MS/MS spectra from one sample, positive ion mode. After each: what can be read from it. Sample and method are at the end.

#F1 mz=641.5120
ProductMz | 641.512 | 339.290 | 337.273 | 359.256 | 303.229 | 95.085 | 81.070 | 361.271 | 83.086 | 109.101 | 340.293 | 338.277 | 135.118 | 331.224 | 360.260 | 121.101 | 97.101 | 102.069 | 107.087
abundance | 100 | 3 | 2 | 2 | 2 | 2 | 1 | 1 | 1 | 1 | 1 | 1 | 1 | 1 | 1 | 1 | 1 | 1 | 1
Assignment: Ion formula C39H70NaO5+; adduct and structure open. Likely class: Glycerolipids. It comes off at 6.9 min.
Peaks:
- m/z 81.070 C6H9+
- m/z 83.086 C6H11+
- m/z 95.085 C7H11+
- m/z 97.101 C7H13+
- m/z 109.101 C8H13+
- m/z 121.101 C9H13+
- m/z 303.229 C18H32NaO2+
- m/z 331.224 C19H32NaO3+
- m/z 337.273 C21H37O3+
- m/z 339.290 C21H39O3+
- m/z 359.256 C21H36NaO3+
- m/z 361.271 C21H38NaO3+
- m/z 641.512 C39H70NaO5+ (precursor)

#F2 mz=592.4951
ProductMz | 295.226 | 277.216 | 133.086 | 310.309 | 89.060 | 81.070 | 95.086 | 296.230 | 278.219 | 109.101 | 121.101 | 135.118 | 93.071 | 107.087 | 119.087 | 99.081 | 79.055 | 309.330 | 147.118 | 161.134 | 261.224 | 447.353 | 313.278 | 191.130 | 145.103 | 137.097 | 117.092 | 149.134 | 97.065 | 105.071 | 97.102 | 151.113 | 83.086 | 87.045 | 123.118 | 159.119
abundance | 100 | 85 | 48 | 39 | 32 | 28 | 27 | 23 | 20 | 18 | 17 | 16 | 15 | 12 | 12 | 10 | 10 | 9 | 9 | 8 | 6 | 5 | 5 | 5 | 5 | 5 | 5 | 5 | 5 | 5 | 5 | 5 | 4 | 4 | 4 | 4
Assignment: Ion formula C36H66NO5+; adduct and structure open. It comes off at 6.5 min.
Peaks:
- m/z 79.055 C6H7+
- m/z 81.070 C6H9+
- m/z 83.086 C6H11+
- m/z 87.045 C4H7O2+
- m/z 93.071 C7H9+
- m/z 95.086 C7H11+
- m/z 97.065 C6H9O+
- m/z 97.102 C7H13+
- m/z 99.081 C6H11O+
- m/z 107.087 C8H11+
- m/z 109.101 C8H13+
- m/z 117.092 C6H13O2+
- m/z 121.101 C9H13+
- m/z 277.216 C18H29O2+
- m/z 295.226 C18H31O3+
- m/z 310.309 C20H40NO+

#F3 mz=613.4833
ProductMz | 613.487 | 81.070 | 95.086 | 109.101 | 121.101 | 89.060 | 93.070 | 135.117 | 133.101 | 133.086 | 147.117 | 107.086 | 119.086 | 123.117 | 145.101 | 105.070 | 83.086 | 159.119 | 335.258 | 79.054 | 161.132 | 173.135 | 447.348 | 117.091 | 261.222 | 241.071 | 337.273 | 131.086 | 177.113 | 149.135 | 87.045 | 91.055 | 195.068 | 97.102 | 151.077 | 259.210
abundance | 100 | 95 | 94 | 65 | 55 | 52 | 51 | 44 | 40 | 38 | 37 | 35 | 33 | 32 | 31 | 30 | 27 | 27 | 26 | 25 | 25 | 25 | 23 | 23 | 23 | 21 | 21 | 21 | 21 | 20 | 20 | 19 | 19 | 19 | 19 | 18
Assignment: Level 3: C39H64O5 | [M+H]+ | DG 36:6 or isomer. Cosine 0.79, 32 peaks. It comes off at 6.2 min.
Peaks:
- m/z 79.054 C6H7+
- m/z 81.070 C6H9+
- m/z 83.086 C6H11+
- m/z 91.055 C7H7+
- m/z 93.070 C7H9+
- m/z 95.086 C7H11+
- m/z 105.070 C8H9+
- m/z 107.086 C8H11+
- m/z 109.101 C8H13+
- m/z 119.086 C9H11+
- m/z 121.101 C9H13+
- m/z 123.117 C9H15+
- m/z 131.086 C10H11+
- m/z 133.101 C10H13+
- m/z 135.117 C10H15+
- m/z 145.101 C11H13+
- m/z 147.117 C11H15+
- m/z 161.132 C12H17+
- m/z 261.222 C18H29O+
- m/z 613.487 C39H65O5+ (precursor)

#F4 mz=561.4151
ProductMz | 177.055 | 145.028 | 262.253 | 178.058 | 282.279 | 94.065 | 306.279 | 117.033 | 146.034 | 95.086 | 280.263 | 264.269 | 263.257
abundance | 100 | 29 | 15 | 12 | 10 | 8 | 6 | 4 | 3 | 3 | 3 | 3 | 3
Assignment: Ion C34H57O6+, likely [M+H]+ of C34H56O6; structure open. Likely class: Cinnamic acids and derivatives. It comes off at 6.3 min.
Peaks:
- m/z 145.028 C9H5O2+
- m/z 177.055 C10H9O3+

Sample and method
Source: Zea mays with Bacillus subtilis
Instrument: Q-Exactive
Preparation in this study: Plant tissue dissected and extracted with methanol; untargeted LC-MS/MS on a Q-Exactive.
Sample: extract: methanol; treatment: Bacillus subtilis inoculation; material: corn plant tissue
Dataset: Corn-Bacillus Interaction V
